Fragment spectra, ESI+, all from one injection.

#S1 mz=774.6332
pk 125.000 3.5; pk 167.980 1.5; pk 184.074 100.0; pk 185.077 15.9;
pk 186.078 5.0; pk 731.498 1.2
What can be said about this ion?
[M+H]+ of PC O-36:1, C44H88NO7P (rule-based lipid annotation). Eluted at 60.9 min.
Annotated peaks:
  184.074 = C5H15NO4P+

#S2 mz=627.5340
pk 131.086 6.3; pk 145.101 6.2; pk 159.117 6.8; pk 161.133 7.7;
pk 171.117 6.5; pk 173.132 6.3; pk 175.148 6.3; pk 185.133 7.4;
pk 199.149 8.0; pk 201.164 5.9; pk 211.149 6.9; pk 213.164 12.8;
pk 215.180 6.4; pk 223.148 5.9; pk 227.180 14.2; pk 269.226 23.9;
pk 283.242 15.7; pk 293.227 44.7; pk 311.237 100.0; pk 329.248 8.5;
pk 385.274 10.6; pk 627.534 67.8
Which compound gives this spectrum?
Composition C41H71O4+; not identified further. Class: Glycerolipids. Eluted at 61.1 min.
Annotated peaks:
  131.086 = C10H11+
  145.101 = C11H13+
  159.117 = C12H15+
  161.133 = C12H17+
  171.117 = C13H15+
  173.132 = C13H17+
  175.148 = C13H19+
  185.133 = C14H17+
  199.149 = C15H19+
  201.164 = C15H21+
  211.149 = C16H19+
  213.164 = C16H21+
  215.180 = C16H23+
  223.148 = C17H19+
  227.180 = C17H23+
  269.226 = C20H29+
  283.242 = C21H31+
  293.227 = C22H29+
  311.237 = C22H31O+
  329.248 = C22H33O2+
  385.274 = C25H37O3+
  627.534 = C41H71O4+ (precursor)

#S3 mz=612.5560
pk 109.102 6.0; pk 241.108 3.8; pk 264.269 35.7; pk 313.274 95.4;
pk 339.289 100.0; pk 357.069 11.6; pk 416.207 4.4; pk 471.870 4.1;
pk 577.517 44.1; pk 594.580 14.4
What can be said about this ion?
Composition C37H74NO5+; not identified further. Class: Glycerolipids. Eluted at 61.2 min.
Annotated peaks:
  109.102 = C8H13+
  264.269 = C18H34N+
  313.274 = C19H37O3+
  339.289 = C21H39O3+

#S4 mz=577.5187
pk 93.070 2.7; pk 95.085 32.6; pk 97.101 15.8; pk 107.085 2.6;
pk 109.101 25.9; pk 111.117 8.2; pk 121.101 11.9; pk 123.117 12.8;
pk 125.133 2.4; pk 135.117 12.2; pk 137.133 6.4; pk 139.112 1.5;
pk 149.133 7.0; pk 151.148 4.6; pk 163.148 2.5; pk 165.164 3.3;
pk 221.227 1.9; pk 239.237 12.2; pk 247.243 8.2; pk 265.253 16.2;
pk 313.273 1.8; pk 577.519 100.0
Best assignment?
Composition C37H69O4+; not identified further. Class: Glycerolipids. Eluted at 61.3 min.
Annotated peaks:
  93.070 = C7H9+
  95.085 = C7H11+
  97.101 = C7H13+
  107.085 = C8H11+
  109.101 = C8H13+
  111.117 = C8H15+
  121.101 = C9H13+
  123.117 = C9H15+
  125.133 = C9H17+
  135.117 = C10H15+
  137.133 = C10H17+
  139.112 = C9H15O+
  149.133 = C11H17+
  151.148 = C11H19+
  163.148 = C12H19+
  165.164 = C12H21+
  221.227 = C16H29+
  239.237 = C16H31O+
  247.243 = C18H31+
  265.253 = C18H33O+
  313.273 = C19H37O3+
  577.519 = C37H69O4+ (precursor)

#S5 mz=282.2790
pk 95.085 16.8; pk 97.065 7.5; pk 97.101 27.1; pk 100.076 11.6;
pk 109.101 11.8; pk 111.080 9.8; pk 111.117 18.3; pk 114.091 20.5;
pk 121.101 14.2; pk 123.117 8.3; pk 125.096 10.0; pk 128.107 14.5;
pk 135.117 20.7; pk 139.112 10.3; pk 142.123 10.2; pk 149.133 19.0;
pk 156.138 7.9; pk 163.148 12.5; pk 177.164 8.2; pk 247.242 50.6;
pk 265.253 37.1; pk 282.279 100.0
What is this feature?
[M+H]+ of FA 18:1 amide, C18H35NO; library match, given at the level the spectrum supports. Double-bond position and branching are not determined. Compound class: fatty acid amide. Eluted at 61.4 min.
Annotated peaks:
  95.085 = C7H11+
  97.065 = C6H9O+
  97.101 = C7H13+
  100.076 = C5H10NO+
  109.101 = C8H13+
  111.080 = C7H11O+
  111.117 = C8H15+
  114.091 = C6H12NO+
  121.101 = C9H13+
  123.117 = C9H15+
  125.096 = C8H13O+
  128.107 = C7H14NO+
  135.117 = C10H15+
  139.112 = C9H15O+
  142.123 = C8H16NO+
  149.133 = C11H17+
  156.138 = C9H18NO+
  247.242 = C18H31+ (loss of H2O + NH3)
  265.253 = C18H33O+ (loss of NH3)
  282.279 = C18H36NO+ (precursor)

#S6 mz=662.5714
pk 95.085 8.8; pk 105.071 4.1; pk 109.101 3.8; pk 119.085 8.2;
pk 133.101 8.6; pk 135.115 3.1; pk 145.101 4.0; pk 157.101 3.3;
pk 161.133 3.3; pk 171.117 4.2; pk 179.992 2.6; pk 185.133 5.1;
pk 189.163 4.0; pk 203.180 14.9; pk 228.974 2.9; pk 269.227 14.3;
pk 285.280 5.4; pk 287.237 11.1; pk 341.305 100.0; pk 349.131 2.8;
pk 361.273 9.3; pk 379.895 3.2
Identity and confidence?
[M+NH4]+ of C41H72O5. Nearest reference: DG 18:0_20:4; the fit is partial. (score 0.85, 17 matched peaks). Eluted at 61.7 min.
Annotated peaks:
  95.085 = C7H11+
  105.071 = C8H9+
  109.101 = C8H13+
  119.085 = C9H11+
  133.101 = C10H13+
  157.101 = C12H13+
  161.133 = C12H17+
  171.117 = C13H15+
  185.133 = C14H17+
  189.163 = C14H21+
  203.180 = C15H23+
  269.227 = C20H29+
  285.280 = C18H37O2+
  287.237 = C20H31O+
  341.305 = C21H41O3+
  361.273 = C23H37O3+

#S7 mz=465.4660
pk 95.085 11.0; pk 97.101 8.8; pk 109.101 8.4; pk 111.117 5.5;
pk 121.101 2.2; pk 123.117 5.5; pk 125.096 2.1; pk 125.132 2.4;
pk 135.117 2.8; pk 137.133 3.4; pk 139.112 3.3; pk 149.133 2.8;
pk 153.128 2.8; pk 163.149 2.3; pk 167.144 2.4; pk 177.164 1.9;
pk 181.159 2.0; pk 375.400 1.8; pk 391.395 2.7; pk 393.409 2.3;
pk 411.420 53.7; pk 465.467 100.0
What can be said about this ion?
Best ion formula, uncertain: C31H61O2+. Another ion of the same compound would help confirm this. Eluted at 62.6 min.
Annotated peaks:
  95.085 = C7H11+
  97.101 = C7H13+
  109.101 = C8H13+
  111.117 = C8H15+
  121.101 = C9H13+
  123.117 = C9H15+
  125.096 = C8H13O+
  125.132 = C9H17+
  135.117 = C10H15+
  137.133 = C10H17+
  139.112 = C9H15O+
  149.133 = C11H17+
  153.128 = C10H17O+
  163.149 = C12H19+
  167.144 = C11H19O+
  391.395 = C27H51O+ (loss of C4H10O)
  393.409 = C27H53O+ (loss of C4H8O)
  411.420 = C27H55O2+ (loss of C4H6)
  465.467 = C31H61O2+ (precursor)

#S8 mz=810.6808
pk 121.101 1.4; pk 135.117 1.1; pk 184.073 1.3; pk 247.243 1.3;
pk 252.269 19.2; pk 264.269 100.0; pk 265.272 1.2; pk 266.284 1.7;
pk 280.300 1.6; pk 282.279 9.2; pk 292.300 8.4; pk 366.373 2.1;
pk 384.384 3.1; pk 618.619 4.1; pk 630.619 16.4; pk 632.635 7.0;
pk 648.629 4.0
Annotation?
Head-group and chain ions give hexosylceramide: HexCer 18:1;O2/24:1, C48H91NO8, [M+H]+. Eluted at 62.7 min.
Annotated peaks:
  252.269 = C17H34N+
  264.269 = C18H34N+
  282.279 = C18H36NO+
  292.300 = C20H38N+
  618.619 = C41H80NO2+
  630.619 = C42H80NO2+
  632.635 = C42H82NO2+

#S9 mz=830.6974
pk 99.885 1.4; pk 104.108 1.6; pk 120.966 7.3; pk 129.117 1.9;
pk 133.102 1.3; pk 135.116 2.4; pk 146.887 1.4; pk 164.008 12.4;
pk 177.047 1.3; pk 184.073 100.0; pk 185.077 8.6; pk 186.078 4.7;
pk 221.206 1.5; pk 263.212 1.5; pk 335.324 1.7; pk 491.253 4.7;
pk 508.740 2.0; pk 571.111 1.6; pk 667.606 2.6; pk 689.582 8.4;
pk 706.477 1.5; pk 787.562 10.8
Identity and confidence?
Lipid: PC O-40:1 (C48H96NO7P, [M+H]+). Eluted at 62.8 min.
Annotated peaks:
  184.073 = C5H15NO4P+
  689.582 = C40H82O6P+

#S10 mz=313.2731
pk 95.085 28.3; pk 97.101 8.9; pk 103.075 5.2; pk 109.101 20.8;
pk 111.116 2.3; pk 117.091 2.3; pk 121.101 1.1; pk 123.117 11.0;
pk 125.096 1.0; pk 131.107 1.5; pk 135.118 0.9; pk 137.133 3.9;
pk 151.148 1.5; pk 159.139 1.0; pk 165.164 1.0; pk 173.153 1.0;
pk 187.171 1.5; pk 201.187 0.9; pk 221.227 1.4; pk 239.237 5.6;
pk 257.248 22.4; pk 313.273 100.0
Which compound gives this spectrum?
Composition C19H37O3+; not identified further. Class: Glycerolipids. Possibly formed in the source. Eluted at 63.2 min.
Annotated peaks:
  95.085 = C7H11+
  97.101 = C7H13+
  103.075 = C5H11O2+
  109.101 = C8H13+
  111.116 = C8H15+
  117.091 = C6H13O2+
  123.117 = C9H15+
  131.107 = C7H15O2+
  137.133 = C10H17+
  151.148 = C11H19+
  221.227 = C16H29+ (loss of C3H8O3)
  239.237 = C16H31O+ (loss of C3H6O2)
  257.248 = C16H33O2+ (loss of C3H4O)
  313.273 = C19H37O3+ (precursor)

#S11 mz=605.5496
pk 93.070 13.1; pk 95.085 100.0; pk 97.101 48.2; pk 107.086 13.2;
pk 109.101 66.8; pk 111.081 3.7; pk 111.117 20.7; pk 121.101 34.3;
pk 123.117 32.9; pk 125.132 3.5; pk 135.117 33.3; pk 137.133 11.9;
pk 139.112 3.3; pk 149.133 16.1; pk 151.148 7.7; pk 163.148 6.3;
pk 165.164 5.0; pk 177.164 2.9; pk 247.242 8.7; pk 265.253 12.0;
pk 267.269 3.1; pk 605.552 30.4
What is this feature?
C39H73O4+; most likely C39H74O5 as [M+H-H2O]+. No structure assigned. Class: Glycerolipids. Eluted at 63.5 min.
Annotated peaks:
  93.070 = C7H9+
  95.085 = C7H11+
  97.101 = C7H13+
  107.086 = C8H11+
  109.101 = C8H13+
  111.117 = C8H15+
  121.101 = C9H13+
  123.117 = C9H15+
  135.117 = C10H15+
  137.133 = C10H17+
  149.133 = C11H17+
  151.148 = C11H19+
  163.148 = C12H19+
  165.164 = C12H21+
  247.242 = C18H31+
  265.253 = C18H33O+
  605.552 = C39H73O4+ (precursor)

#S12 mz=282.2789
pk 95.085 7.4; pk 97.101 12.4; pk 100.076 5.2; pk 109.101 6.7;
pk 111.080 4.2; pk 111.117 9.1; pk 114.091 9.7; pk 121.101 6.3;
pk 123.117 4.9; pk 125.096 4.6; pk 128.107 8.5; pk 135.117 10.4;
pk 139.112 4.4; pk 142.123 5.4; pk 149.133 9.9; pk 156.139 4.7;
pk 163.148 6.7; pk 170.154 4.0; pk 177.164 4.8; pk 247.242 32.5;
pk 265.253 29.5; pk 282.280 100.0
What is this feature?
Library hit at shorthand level: FA 18:1 amide | C18H35NO | [M+H]+. Class: fatty acid amide. Eluted at 63.5 min.
Annotated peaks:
  95.085 = C7H11+
  97.101 = C7H13+
  100.076 = C5H10NO+
  109.101 = C8H13+
  111.080 = C7H11O+
  111.117 = C8H15+
  114.091 = C6H12NO+
  121.101 = C9H13+
  123.117 = C9H15+
  125.096 = C8H13O+
  128.107 = C7H14NO+
  135.117 = C10H15+
  139.112 = C9H15O+
  142.123 = C8H16NO+
  149.133 = C11H17+
  156.139 = C9H18NO+
  170.154 = C10H20NO+
  247.242 = C18H31+ (loss of H2O + NH3)
  265.253 = C18H33O+ (loss of NH3)
  282.280 = C18H36NO+ (precursor)

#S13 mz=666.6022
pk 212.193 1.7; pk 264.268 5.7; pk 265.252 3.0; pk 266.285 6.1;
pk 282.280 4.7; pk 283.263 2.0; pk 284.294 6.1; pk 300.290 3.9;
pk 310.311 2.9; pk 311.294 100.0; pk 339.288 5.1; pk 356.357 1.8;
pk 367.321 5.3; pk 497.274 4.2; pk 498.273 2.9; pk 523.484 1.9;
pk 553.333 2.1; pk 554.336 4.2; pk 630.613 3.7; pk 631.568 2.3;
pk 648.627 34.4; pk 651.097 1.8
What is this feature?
C41H80NO5+; most likely C41H76O5 as [M+NH4]+. No structure assigned. Class: Glycerolipids. Eluted at 63.7 min.
Annotated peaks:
  264.268 = C18H34N+
  266.285 = C18H36N+
  282.280 = C18H36NO+
  284.294 = C18H38NO+
  311.294 = C20H39O2+
  367.321 = C23H43O3+

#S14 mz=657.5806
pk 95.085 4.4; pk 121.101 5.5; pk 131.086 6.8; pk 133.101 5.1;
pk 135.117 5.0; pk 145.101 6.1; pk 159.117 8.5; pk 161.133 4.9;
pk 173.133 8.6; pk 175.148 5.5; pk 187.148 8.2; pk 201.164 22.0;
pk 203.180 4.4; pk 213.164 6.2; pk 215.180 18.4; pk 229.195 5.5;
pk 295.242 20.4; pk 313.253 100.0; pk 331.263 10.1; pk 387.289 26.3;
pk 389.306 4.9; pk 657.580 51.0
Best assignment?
Composition C43H77O4+; not identified further. Class: Glycerolipids. Eluted at 64.0 min.
Annotated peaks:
  95.085 = C7H11+
  121.101 = C9H13+
  131.086 = C10H11+
  133.101 = C10H13+
  135.117 = C10H15+
  145.101 = C11H13+
  159.117 = C12H15+
  161.133 = C12H17+
  173.133 = C13H17+
  175.148 = C13H19+
  187.148 = C14H19+
  201.164 = C15H21+
  203.180 = C15H23+
  213.164 = C16H21+
  215.180 = C16H23+
  229.195 = C17H25+
  295.242 = C22H31+
  313.253 = C22H33O+
  331.263 = C22H35O2+
  387.289 = C25H39O3+
  389.306 = C25H41O3+
  657.580 = C43H77O4+ (precursor)

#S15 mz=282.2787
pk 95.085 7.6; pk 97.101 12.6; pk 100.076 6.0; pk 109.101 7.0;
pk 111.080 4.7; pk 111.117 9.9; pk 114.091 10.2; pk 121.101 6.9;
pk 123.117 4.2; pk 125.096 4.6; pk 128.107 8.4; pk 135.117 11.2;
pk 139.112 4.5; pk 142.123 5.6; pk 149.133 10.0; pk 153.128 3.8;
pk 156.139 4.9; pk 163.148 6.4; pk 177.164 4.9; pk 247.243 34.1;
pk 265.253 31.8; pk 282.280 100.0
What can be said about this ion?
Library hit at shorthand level: FA 18:1 amide | C18H35NO | [M+H]+. Eluted at 64.6 min.
Annotated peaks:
  95.085 = C7H11+
  97.101 = C7H13+
  100.076 = C5H10NO+
  109.101 = C8H13+
  111.080 = C7H11O+
  111.117 = C8H15+
  114.091 = C6H12NO+
  121.101 = C9H13+
  123.117 = C9H15+
  125.096 = C8H13O+
  128.107 = C7H14NO+
  135.117 = C10H15+
  139.112 = C9H15O+
  142.123 = C8H16NO+
  149.133 = C11H17+
  153.128 = C10H17O+
  156.139 = C9H18NO+
  247.243 = C18H31+ (loss of H2O + NH3)
  265.253 = C18H33O+ (loss of NH3)
  282.280 = C18H36NO+ (precursor)

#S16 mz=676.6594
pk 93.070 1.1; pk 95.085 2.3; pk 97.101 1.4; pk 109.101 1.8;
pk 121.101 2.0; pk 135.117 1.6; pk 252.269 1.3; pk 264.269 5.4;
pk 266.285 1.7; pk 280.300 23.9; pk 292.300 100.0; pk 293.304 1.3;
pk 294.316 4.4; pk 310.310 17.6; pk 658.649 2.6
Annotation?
C44H86NO3+; most likely C44H85NO3 as [M+H]+. No structure assigned. Class: Sphingolipids. Eluted at 64.6 min.
Annotated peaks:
  264.269 = C18H34N+
  280.300 = C19H38N+
  292.300 = C20H38N+
  294.316 = C20H40N+
  310.310 = C20H40NO+

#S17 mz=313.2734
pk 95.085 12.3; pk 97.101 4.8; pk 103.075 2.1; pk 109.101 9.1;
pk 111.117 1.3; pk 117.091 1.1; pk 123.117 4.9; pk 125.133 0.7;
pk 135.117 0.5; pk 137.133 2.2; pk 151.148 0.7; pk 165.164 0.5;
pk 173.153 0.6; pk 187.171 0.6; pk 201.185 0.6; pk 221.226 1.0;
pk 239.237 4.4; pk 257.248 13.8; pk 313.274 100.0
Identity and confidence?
Composition C19H37O3+; not identified further. Class: Glycerolipids. Eluted at 65.3 min.
Annotated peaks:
  95.085 = C7H11+
  97.101 = C7H13+
  103.075 = C5H11O2+
  109.101 = C8H13+
  111.117 = C8H15+
  117.091 = C6H13O2+
  123.117 = C9H15+
  125.133 = C9H17+
  137.133 = C10H17+
  151.148 = C11H19+
  173.153 = C10H21O2+
  201.185 = C12H25O2+
  221.226 = C16H29+ (loss of C3H8O3)
  239.237 = C16H31O+ (loss of C3H6O2)
  257.248 = C16H33O2+ (loss of C3H4O)
  313.274 = C19H37O3+ (precursor)

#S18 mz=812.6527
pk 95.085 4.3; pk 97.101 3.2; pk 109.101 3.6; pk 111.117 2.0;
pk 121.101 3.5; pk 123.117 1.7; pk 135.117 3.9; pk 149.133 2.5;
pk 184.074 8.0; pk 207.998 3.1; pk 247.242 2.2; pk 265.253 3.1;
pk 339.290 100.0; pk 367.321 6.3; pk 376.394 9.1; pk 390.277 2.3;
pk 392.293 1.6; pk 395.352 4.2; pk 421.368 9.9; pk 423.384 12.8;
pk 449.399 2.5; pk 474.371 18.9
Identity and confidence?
C47H91NO7P+; most likely C47H90NO7P as [M+H]+. No structure assigned. Class: Glycerophospholipids. Eluted at 65.3 min.
Annotated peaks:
  95.085 = C7H11+
  184.074 = C5H15NO4P+
  339.290 = C21H39O3+
  367.321 = C23H43O3+
  376.394 = C26H50N+
  395.352 = C25H47O3+
  421.368 = C27H49O3+
  423.384 = C27H51O3+
  474.371 = C26H53NO4P+

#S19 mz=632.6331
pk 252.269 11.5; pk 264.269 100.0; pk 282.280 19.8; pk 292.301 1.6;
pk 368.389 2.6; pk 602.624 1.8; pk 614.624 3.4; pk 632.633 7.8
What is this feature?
Head-group and chain ions give ceramide: Cer 18:1;O2/24:0, C42H83NO3, [M+H-H2O]+. Eluted at 65.6 min.
Annotated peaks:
  252.269 = C17H34N+
  264.269 = C18H34N+
  282.280 = C18H36NO+
  632.633 = C42H82NO2+ (precursor)

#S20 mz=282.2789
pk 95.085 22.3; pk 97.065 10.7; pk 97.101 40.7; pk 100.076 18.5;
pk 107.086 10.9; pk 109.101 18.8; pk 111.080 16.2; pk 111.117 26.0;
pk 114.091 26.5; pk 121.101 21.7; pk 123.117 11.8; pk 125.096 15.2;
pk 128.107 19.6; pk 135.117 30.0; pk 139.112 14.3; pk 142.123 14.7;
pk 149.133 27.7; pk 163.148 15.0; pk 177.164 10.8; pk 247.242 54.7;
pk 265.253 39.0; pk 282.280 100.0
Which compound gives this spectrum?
FA 18:1 amide, C18H35NO, [M+H]+ (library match). May be an in-source fragment of S19. Eluted at 65.7 min.
Annotated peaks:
  95.085 = C7H11+
  97.065 = C6H9O+
  97.101 = C7H13+
  100.076 = C5H10NO+
  107.086 = C8H11+
  109.101 = C8H13+
  111.080 = C7H11O+
  111.117 = C8H15+
  114.091 = C6H12NO+
  121.101 = C9H13+
  123.117 = C9H15+
  125.096 = C8H13O+
  128.107 = C7H14NO+
  135.117 = C10H15+
  139.112 = C9H15O+
  142.123 = C8H16NO+
  149.133 = C11H17+
  247.242 = C18H31+ (loss of H2O + NH3)
  265.253 = C18H33O+ (loss of NH3)
  282.280 = C18H36NO+ (precursor)

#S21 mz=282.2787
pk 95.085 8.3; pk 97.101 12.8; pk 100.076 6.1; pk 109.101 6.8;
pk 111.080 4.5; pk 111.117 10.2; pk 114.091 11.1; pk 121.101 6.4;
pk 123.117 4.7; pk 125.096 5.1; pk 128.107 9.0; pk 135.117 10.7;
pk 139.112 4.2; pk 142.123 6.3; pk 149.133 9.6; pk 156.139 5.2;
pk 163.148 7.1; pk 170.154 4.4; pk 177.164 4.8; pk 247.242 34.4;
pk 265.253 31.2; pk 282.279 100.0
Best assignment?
FA 18:1 amide, C18H35NO, [M+H]+ (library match). Eluted at 66.7 min.
Annotated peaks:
  95.085 = C7H11+
  97.101 = C7H13+
  100.076 = C5H10NO+
  109.101 = C8H13+
  111.080 = C7H11O+
  111.117 = C8H15+
  114.091 = C6H12NO+
  121.101 = C9H13+
  123.117 = C9H15+
  125.096 = C8H13O+
  128.107 = C7H14NO+
  135.117 = C10H15+
  139.112 = C9H15O+
  142.123 = C8H16NO+
  149.133 = C11H17+
  156.139 = C9H18NO+
  170.154 = C10H20NO+
  247.242 = C18H31+ (loss of H2O + NH3)
  265.253 = C18H33O+ (loss of NH3)
  282.279 = C18H36NO+ (precursor)

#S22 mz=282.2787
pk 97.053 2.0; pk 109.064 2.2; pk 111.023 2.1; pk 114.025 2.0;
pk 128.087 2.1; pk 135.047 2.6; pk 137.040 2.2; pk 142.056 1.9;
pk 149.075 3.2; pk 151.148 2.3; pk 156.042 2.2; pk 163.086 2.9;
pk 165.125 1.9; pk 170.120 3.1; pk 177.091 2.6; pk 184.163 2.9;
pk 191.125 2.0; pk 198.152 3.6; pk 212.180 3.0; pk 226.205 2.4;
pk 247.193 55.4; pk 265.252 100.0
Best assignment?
Composition C18H36NO+; not identified further. Eluted at 66.7 min.
Annotated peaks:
  265.252 = C18H33O+ (loss of NH3)

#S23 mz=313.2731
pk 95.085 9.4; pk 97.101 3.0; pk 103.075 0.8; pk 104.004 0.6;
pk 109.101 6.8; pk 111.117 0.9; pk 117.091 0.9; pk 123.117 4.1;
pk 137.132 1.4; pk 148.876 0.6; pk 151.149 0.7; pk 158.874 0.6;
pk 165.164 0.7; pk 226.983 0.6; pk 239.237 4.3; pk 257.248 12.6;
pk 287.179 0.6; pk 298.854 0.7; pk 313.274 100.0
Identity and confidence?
Composition C19H37O3+; not identified further. Class: Glycerolipids. Eluted at 67.0 min.
Annotated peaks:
  95.085 = C7H11+
  97.101 = C7H13+
  103.075 = C5H11O2+
  109.101 = C8H13+
  111.117 = C8H15+
  117.091 = C6H13O2+
  123.117 = C9H15+
  137.132 = C10H17+
  151.149 = C11H19+
  165.164 = C12H21+
  239.237 = C16H31O+ (loss of C3H6O2)
  257.248 = C16H33O2+ (loss of C3H4O)
  313.274 = C19H37O3+ (precursor)

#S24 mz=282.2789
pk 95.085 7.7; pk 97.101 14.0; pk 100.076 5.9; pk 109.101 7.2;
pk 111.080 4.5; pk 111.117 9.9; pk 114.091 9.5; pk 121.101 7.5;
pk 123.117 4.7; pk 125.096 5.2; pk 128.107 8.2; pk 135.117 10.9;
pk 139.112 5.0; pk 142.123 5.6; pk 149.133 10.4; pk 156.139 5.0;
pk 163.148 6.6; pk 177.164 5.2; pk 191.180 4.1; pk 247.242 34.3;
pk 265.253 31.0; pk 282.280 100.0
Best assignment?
FA 18:1 amide, C18H35NO, [M+H]+ (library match). Eluted at 67.7 min.
Annotated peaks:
  95.085 = C7H11+
  97.101 = C7H13+
  100.076 = C5H10NO+
  109.101 = C8H13+
  111.080 = C7H11O+
  111.117 = C8H15+
  114.091 = C6H12NO+
  121.101 = C9H13+
  123.117 = C9H15+
  125.096 = C8H13O+
  128.107 = C7H14NO+
  135.117 = C10H15+
  139.112 = C9H15O+
  142.123 = C8H16NO+
  149.133 = C11H17+
  156.139 = C9H18NO+
  247.242 = C18H31+ (loss of H2O + NH3)
  265.253 = C18H33O+ (loss of NH3)
  282.280 = C18H36NO+ (precursor)

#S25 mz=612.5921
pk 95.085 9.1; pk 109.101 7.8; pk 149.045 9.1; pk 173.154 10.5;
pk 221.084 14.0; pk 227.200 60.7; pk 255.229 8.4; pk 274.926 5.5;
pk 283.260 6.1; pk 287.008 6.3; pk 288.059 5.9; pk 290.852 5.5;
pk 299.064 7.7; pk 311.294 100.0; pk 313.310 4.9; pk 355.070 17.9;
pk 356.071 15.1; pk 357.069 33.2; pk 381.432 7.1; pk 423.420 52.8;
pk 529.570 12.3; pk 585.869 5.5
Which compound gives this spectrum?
C38H78NO4+; most likely C38H74O4 as [M+NH4]+. No structure assigned. Class: Fatty Acyls. Eluted at 67.9 min.
Annotated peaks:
  95.085 = C7H11+
  109.101 = C8H13+
  173.154 = C10H21O2+
  227.200 = C14H27O2+
  311.294 = C20H39O2+
  313.310 = C20H41O2+
  423.420 = C28H55O2+
Chance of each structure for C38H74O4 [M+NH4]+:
  Glycol distearate, CCCCCCCCCCCCCCCCCC(=O)OCCOC(=O)CCCCCCCCCCCCCCCCC: 0.30
  other: 0.70

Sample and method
Species: Homo sapiens
Acquired on: LTQ Orbitrap Velos
Preparation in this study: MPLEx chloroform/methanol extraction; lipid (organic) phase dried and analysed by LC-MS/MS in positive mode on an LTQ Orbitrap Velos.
Treatment: MERS-CoV delta4b mutant infection
Material: Calu-3 2B4 cells
Time: 3 hours
Method: lipidomics, positive mode
Study: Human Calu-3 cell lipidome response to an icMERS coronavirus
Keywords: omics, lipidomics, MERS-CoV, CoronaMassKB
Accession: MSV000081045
